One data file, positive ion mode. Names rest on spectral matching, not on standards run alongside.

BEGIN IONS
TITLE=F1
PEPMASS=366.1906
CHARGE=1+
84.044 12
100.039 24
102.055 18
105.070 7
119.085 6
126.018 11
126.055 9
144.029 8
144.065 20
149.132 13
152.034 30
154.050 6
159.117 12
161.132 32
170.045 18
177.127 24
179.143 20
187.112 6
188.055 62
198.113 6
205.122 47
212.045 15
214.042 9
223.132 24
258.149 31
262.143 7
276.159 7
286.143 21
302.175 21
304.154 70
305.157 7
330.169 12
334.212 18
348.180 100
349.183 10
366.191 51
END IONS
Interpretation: C19H28NO6+; most likely C19H27NO6 as [M+H]+. No structure assigned. Retention time: 261 s.
Fragment ions: 366.191 precursor; 348.180 C19H26NO5+; 330.169 C19H24NO4+; 304.154 C17H22NO4+; 302.175 C18H24NO3+; 286.143 C17H20NO3+; 276.159 C16H22NO3+; 262.143 C15H20NO3+; 258.149 C16H20NO2+; 223.132 C13H19O3+; 205.122 C13H17O2+; 198.113 C10H16NO3+; 188.055 C7H10NO5+; 187.112 C13H15O+; 179.143 C12H19O+; 177.127 C12H17O+; 170.045 C7H8NO4+; 161.132 C12H17+; 159.117 C12H15+; 154.050 C7H8NO3+; 152.034 C7H6NO3+; 149.132 C11H17+; 144.065 C6H10NO3+; 144.029 C5H6NO4+; 126.055 C6H8NO2+; 126.018 C5H4NO3+; 119.085 C9H11+; 105.070 C8H9+; 102.055 C4H8NO2+; 100.039 C4H6NO2+; 84.044 C4H6NO+

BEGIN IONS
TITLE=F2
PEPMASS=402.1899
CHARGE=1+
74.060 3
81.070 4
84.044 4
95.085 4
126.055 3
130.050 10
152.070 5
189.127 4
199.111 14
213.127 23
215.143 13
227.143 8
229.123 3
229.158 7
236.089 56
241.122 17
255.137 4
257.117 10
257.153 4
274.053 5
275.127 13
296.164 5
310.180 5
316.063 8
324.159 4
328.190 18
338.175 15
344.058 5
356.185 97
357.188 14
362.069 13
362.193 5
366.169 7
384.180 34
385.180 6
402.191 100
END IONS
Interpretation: C22H28NO6+; most likely C22H27NO6 as [M+H]+. No structure assigned. Retention time: 263 s.
Fragment ions: 402.191 precursor; 384.180 C22H26NO5+; 366.169 C22H24NO4+; 356.185 C21H26NO4+; 338.175 C21H24NO3+; 328.190 C20H26NO3+; 310.180 C20H24NO2+; 296.164 C19H22NO2+; 275.127 C16H19O4+; 257.117 C16H17O3+; 241.122 C16H17O2+; 229.158 C16H21O+; 227.143 C16H19O+; 215.143 C15H19O+; 213.127 C15H17O+; 199.111 C14H15O+; 189.127 C13H17O+; 152.070 C8H10NO2+; 130.050 C5H8NO3+; 81.070 C6H9+

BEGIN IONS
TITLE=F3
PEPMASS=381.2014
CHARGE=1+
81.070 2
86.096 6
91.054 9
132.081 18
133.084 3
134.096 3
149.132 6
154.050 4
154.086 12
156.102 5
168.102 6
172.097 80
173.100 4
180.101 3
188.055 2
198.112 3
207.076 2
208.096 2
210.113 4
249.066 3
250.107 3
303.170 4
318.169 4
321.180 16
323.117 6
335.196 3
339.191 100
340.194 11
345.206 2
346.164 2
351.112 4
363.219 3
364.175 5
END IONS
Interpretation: Ion formula probably C19H29N2O6+. Retention time: 264 s.
Fragment ions: 364.175 C19H26NO6+; 339.191 C17H27N2O5+; 321.180 C17H25N2O4+; 318.169 C18H24NO4+; 303.170 C17H23N2O3+; 172.097 C8H14NO3+; 168.102 C9H14NO2+; 156.102 C8H14NO2+; 154.086 C8H12NO2+; 149.132 C11H17+; 132.081 C9H10N+; 91.054 C7H7+; 86.096 C5H12N+

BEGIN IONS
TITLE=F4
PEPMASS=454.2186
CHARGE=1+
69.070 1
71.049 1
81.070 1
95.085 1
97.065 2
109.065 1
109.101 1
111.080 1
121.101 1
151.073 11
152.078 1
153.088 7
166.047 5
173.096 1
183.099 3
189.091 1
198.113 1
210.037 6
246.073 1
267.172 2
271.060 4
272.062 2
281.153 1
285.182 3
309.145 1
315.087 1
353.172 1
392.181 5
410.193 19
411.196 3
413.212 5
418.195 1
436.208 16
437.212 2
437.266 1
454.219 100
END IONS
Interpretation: C24H33NNaO6+; most likely C24H33NO6 as [M+Na]+. No structure assigned. Retention time: 260 s.
Fragment ions: 454.219 precursor; 436.208 C24H31NNaO5+; 410.193 C22H29NNaO5+; 392.181 C22H27NNaO4+; 353.172 C20H26NaO4+; 309.145 C18H22NaO3+; 285.182 C17H26NaO2+; 281.153 C19H21O2+; 271.060 C15H11O5+; 267.172 C17H24NaO+; 246.073 C11H13NNaO4+; 210.037 C7H9NNaO5+; 198.113 C10H16NO3+; 189.091 C12H13O2+; 183.099 C8H16NaO3+; 173.096 C12H13O+; 166.047 C6H9NNaO3+; 153.088 C7H14NaO2+; 151.073 C7H12NaO2+; 121.101 C9H13+; 111.080 C7H11O+; 109.101 C8H13+; 109.065 C7H9O+; 97.065 C6H9O+; 95.085 C7H11+; 81.070 C6H9+; 71.049 C4H7O+; 69.070 C5H9+

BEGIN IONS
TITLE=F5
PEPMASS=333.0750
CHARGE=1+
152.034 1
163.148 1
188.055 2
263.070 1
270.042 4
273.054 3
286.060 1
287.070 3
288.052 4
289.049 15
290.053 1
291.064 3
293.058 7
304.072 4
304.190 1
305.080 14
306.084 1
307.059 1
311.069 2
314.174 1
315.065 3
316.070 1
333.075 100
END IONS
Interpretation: The ion is C20H13O5+. Retention time: 265 s.
Fragment ions: 333.075 precursor; 315.065 C20H11O4+; 305.080 C19H13O4+; 304.072 C19H12O4+•; 291.064 C18H11O4+; 287.070 C19H11O3+; 263.070 C17H11O3+
Candidates for C20H12O5 [M+H]+, with the chance of each: O=C1CCC(O)=c2c1c(O)cc1c3ccc(O)c4c3-c(ccc4=O)c21 0.22; 1,4,9-trihydroxy-1,2-dihydroperylene-3,10-dione, O=c1ccc2c3c(c4ccc(O)c5c(=O)ccc2c45)C(O)CC(O)=c13 0.20; Halenaquinone, CC12CCC(=O)c3coc(c31)C(=O)c1cc3c(cc12)C(=O)C=CC3=O 0.07; other 0.51

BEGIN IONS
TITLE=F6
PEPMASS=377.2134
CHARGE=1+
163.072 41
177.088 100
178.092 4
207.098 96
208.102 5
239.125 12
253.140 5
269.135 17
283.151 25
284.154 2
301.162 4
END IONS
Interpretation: [M+H]+ of C14H28N6O6; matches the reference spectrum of COCN(CO)c1nc(N(COC)COC)nc(N(COC)COC)n1. Retention time: 263 s.
Fragment ions: 301.162 C11H21N6O4+; 283.151 C11H19N6O3+; 207.098 C8H11N6O+; 177.088 C7H9N6+; 163.072 C6H7N6+

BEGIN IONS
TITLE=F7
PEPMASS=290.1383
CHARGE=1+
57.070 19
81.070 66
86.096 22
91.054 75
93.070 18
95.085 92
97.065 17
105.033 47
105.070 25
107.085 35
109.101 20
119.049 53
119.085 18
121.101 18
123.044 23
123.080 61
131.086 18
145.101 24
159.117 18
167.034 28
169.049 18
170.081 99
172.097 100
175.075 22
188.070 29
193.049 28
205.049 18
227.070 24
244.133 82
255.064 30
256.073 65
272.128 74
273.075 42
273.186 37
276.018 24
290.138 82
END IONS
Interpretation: The ion is C16H20NO4+. Retention time: 260 s.
Fragment ions: 290.138 precursor; 272.128 C16H18NO3+; 244.133 C15H18NO2+; 227.070 C14H11O3+; 205.049 C11H9O4+; 193.049 C10H9O4+; 188.070 C11H10NO2+; 175.075 C11H11O2+; 172.097 C8H14NO3+; 170.081 C8H12NO3+; 169.049 C8H9O4+; 167.034 C8H7O4+; 159.117 C12H15+; 145.101 C11H13+; 131.086 C10H11+; 123.080 C8H11O+; 123.044 C7H7O2+; 121.101 C9H13+; 119.085 C9H11+; 119.049 C8H7O+; 109.101 C8H13+; 107.085 C8H11+; 105.070 C8H9+; 105.033 C7H5O+; 97.065 C6H9O+; 95.085 C7H11+; 93.070 C7H9+; 91.054 C7H7+; 86.096 C5H12N+; 81.070 C6H9+; 57.070 C4H9+
Candidates for C16H16O4 [M+NH4]+, with the chance of each: 2',6'-dihydroxy-4'-methoxydihydrochalcone, COc1cc(O)c(C(=O)CCc2ccccc2)c(O)c1 0.20; 3'-Methyl-2',4',6'-trihydroxydihydrochalcone, Cc1c(O)cc(O)c(C(=O)CCc2ccccc2)c1O 0.03; other 0.77

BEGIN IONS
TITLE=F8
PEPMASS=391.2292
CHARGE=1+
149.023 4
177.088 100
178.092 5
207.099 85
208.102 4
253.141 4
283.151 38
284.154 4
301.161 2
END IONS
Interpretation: Putatively Hexa(methoxymethyl)melamine (C15H30N6O6, [M+H]+): COCN(COC)c1nc(N(COC)COC)nc(N(COC)COC)n1. Retention time: 262 s.
Fragment ions: 301.161 C11H21N6O4+; 207.099 C8H11N6O+; 177.088 C7H9N6+

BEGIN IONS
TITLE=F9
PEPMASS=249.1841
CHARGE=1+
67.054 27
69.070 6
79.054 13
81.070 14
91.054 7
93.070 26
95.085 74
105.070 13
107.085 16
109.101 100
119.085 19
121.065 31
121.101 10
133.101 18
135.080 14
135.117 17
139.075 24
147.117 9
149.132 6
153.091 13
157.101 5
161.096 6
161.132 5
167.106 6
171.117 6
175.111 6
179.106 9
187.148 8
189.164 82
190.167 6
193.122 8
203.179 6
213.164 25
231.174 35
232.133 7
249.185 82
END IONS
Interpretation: The ion is C16H25O2+. Retention time: 262 s.
Fragment ions: 249.185 precursor; 231.174 C16H23O+; 213.164 C16H21+; 203.179 C15H23+; 193.122 C12H17O2+; 189.164 C14H21+; 187.148 C14H19+; 179.106 C11H15O2+; 175.111 C12H15O+; 171.117 C13H15+; 167.106 C10H15O2+; 161.132 C12H17+; 161.096 C11H13O+; 153.091 C9H13O2+; 149.132 C11H17+; 147.117 C11H15+; 139.075 C8H11O2+; 135.117 C10H15+; 135.080 C9H11O+; 133.101 C10H13+; 121.101 C9H13+; 121.065 C8H9O+; 119.085 C9H11+; 109.101 C8H13+; 107.085 C8H11+; 105.070 C8H9+; 95.085 C7H11+; 93.070 C7H9+; 91.054 C7H7+; 81.070 C6H9+; 79.054 C6H7+; 69.070 C5H9+; 67.054 C5H7+

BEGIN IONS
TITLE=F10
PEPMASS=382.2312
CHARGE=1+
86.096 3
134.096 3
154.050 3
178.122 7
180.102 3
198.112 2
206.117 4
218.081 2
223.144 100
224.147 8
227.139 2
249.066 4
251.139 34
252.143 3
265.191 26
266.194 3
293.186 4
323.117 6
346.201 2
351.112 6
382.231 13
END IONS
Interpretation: Unknown. Retention time: 257 s.

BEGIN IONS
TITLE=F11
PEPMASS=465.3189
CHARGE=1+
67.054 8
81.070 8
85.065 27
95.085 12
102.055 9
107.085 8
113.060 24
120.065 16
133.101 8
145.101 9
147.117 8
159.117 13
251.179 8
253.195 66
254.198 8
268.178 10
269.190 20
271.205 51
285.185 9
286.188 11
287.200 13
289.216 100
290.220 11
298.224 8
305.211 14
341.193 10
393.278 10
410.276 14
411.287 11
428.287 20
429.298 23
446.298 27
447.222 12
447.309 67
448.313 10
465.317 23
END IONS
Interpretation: C27H45O6+; most likely C27H44O6 as [M+H]+. No structure assigned. Retention time: 260 s.
Fragment ions: 465.317 precursor; 447.309 C27H43O5+; 429.298 C27H41O4+; 393.278 C27H37O2+; 305.211 C19H29O3+; 289.216 C19H29O2+; 287.200 C19H27O2+; 271.205 C19H27O+; 253.195 C19H25+; 251.179 C19H23+; 159.117 C12H15+; 147.117 C11H15+; 145.101 C11H13+; 133.101 C10H13+; 113.060 C6H9O2+; 107.085 C8H11+; 95.085 C7H11+; 85.065 C5H9O+; 81.070 C6H9+; 67.054 C5H7+

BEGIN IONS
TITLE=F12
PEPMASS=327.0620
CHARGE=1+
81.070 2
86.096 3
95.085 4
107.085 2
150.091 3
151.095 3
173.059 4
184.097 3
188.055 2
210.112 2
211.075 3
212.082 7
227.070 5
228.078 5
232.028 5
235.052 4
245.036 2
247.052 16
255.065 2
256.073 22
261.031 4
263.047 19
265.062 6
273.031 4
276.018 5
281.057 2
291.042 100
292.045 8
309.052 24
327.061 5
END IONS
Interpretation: C15H16ClO6+; most likely C15H15ClO6 as [M+H]+. No structure assigned. Retention time: 261 s.
Fragment ions: 327.061 precursor; 309.052 C15H14ClO5+; 291.042 C15H12ClO4+; 265.062 C14H14ClO3+; 263.047 C14H12ClO3+; 256.073 C15H12O4+•; 247.052 C14H12ClO2+; 235.052 C13H12ClO2+; 227.070 C14H11O3+; 173.059 C11H9O2+; 95.085 C7H11+

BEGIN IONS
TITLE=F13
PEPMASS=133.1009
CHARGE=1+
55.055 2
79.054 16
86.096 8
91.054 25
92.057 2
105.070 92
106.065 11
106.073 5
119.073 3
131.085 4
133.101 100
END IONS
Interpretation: The ion is C10H13+. Retention time: 268 s.
Fragment ions: 133.101 precursor; 105.070 C8H9+; 91.054 C7H7+; 79.054 C6H7+

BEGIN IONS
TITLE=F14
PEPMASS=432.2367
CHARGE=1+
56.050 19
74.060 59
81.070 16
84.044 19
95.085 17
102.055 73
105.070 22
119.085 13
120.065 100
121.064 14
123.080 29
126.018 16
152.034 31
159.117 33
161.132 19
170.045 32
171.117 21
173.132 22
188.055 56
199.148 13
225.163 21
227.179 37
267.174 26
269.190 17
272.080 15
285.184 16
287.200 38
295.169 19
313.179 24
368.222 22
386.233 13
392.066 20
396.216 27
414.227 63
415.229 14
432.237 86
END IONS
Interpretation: The ion is C24H34NO6+. Retention time: 264 s.
Fragment ions: 432.237 precursor; 414.227 C24H32NO5+; 396.216 C24H30NO4+; 386.233 C23H32NO4+; 368.222 C23H30NO3+; 313.179 C20H25O3+; 295.169 C20H23O2+; 287.200 C19H27O2+; 285.184 C19H25O2+; 269.190 C19H25O+; 267.174 C19H23O+; 227.179 C17H23+; 225.163 C17H21+; 199.148 C15H19+; 188.055 C7H10NO5+; 173.132 C13H17+; 171.117 C13H15+; 170.045 C7H8NO4+; 161.132 C12H17+; 159.117 C12H15+; 152.034 C7H6NO3+; 126.018 C5H4NO3+; 123.080 C8H11O+; 121.064 C8H9O+; 120.065 C4H10NO3+; 119.085 C9H11+; 105.070 C8H9+; 102.055 C4H8NO2+; 95.085 C7H11+; 84.044 C4H6NO+; 81.070 C6H9+; 74.060 C3H8NO+; 56.050 C3H6N+

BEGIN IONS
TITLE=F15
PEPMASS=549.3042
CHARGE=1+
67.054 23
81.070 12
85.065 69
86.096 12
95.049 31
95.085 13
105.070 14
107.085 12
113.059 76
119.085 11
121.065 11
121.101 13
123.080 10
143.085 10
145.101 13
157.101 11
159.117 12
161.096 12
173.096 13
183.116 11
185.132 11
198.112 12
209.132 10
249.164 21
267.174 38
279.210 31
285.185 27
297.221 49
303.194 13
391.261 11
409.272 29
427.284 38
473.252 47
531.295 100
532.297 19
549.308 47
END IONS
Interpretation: Precursor ion composition C30H45O9+; no structure assigned. Retention time: 258 s.
Fragment ions: 549.308 precursor; 531.295 C30H43O8+; 473.252 C27H37O7+; 427.284 C27H39O4+; 409.272 C27H37O3+; 303.194 C19H27O3+; 297.221 C21H29O+; 285.185 C19H25O2+; 279.210 C21H27+; 267.174 C19H23O+; 249.164 C19H21+; 209.132 C16H17+; 185.132 C14H17+; 183.116 C14H15+; 173.096 C12H13O+; 161.096 C11H13O+; 159.117 C12H15+; 157.101 C12H13+; 145.101 C11H13+; 143.085 C11H11+; 123.080 C8H11O+; 121.101 C9H13+; 121.065 C8H9O+; 119.085 C9H11+; 113.059 C6H9O2+; 107.085 C8H11+; 105.070 C8H9+; 95.085 C7H11+; 95.049 C6H7O+; 85.065 C5H9O+; 81.070 C6H9+; 67.054 C5H7+

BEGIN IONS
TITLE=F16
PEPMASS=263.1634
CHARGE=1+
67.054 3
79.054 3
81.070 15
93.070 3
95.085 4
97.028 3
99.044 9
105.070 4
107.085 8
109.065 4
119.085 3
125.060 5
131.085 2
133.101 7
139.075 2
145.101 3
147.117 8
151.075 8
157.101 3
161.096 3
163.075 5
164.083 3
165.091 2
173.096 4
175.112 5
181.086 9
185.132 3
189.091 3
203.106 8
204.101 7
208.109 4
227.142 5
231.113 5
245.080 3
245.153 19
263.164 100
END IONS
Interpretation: C16H23O3+; most likely C16H22O3 as [M+H]+. No structure assigned. Retention time: 259 s.
Fragment ions: 263.164 precursor; 245.153 C16H21O2+; 227.142 C16H19O+; 208.109 C12H16O3+•; 203.106 C13H15O2+; 189.091 C12H13O2+; 185.132 C14H17+; 181.086 C10H13O3+; 175.112 C12H15O+; 173.096 C12H13O+; 165.091 C10H13O2+; 164.083 C10H12O2+•; 163.075 C10H11O2+; 161.096 C11H13O+; 157.101 C12H13+; 151.075 C9H11O2+; 147.117 C11H15+; 145.101 C11H13+; 139.075 C8H11O2+; 133.101 C10H13+; 131.085 C10H11+; 125.060 C7H9O2+; 119.085 C9H11+; 109.065 C7H9O+; 107.085 C8H11+; 105.070 C8H9+; 99.044 C5H7O2+; 97.028 C5H5O2+; 95.085 C7H11+; 93.070 C7H9+; 81.070 C6H9+; 79.054 C6H7+; 67.054 C5H7+

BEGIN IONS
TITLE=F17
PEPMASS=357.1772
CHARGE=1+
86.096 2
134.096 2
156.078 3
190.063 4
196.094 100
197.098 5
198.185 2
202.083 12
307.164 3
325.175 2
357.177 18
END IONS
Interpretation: C18H26N2NaO4+; most likely C18H26N2O4 as [M+Na]+. No structure assigned. Retention time: 266 s.
Fragment ions: 357.177 precursor; 202.083 C10H13NNaO2+; 196.094 C8H15NNaO3+
Candidates for C18H26N2O4 [M+Na]+, with the chance of each: Simplicilliumtide H, CCC(C)C(NC(C)=O)C(=O)N(C)C(Cc1ccccc1)C(=O)O 0.28; CC(=O)NC(CC(C)C)C(=O)N(C)C(Cc1ccccc1)C(=O)O (in silico) 0.10; CC(NC(=O)C(C)(C)C)C(=O)N(C)C(Cc1ccccc1)C(=O)O 0.06; other 0.56

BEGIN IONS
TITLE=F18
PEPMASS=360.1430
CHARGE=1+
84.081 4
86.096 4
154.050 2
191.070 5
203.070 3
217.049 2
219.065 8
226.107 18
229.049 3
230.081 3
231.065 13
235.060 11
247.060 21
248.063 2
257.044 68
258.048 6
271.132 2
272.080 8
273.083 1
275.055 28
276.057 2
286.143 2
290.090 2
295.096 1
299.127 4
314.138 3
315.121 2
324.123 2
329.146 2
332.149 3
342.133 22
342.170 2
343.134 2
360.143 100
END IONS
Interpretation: C19H22NO6+; most likely C19H21NO6 as [M+H]+. No structure assigned. Retention time: 256 s.
Fragment ions: 360.143 precursor; 342.133 C19H20NO5+; 332.149 C18H22NO5+; 314.138 C18H20NO4+; 299.127 C18H19O4+; 275.055 C14H11O6+; 257.044 C14H9O5+; 247.060 C13H11O5+; 235.060 C12H11O5+; 231.065 C13H11O4+; 226.107 C11H16NO4+; 219.065 C12H11O4+; 203.070 C12H11O3+; 191.070 C11H11O3+; 86.096 C5H12N+; 84.081 C5H10N+

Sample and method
Source: Alternaria
Acquired on: Q Exactive
Time: 3 weeks
Method: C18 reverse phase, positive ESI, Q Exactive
Material: fungal culture extract
Extract: ethyl acetate
Study: Chemical and Genetic Fungal Diversity
Keywords: LCMS, ALTERNARIA
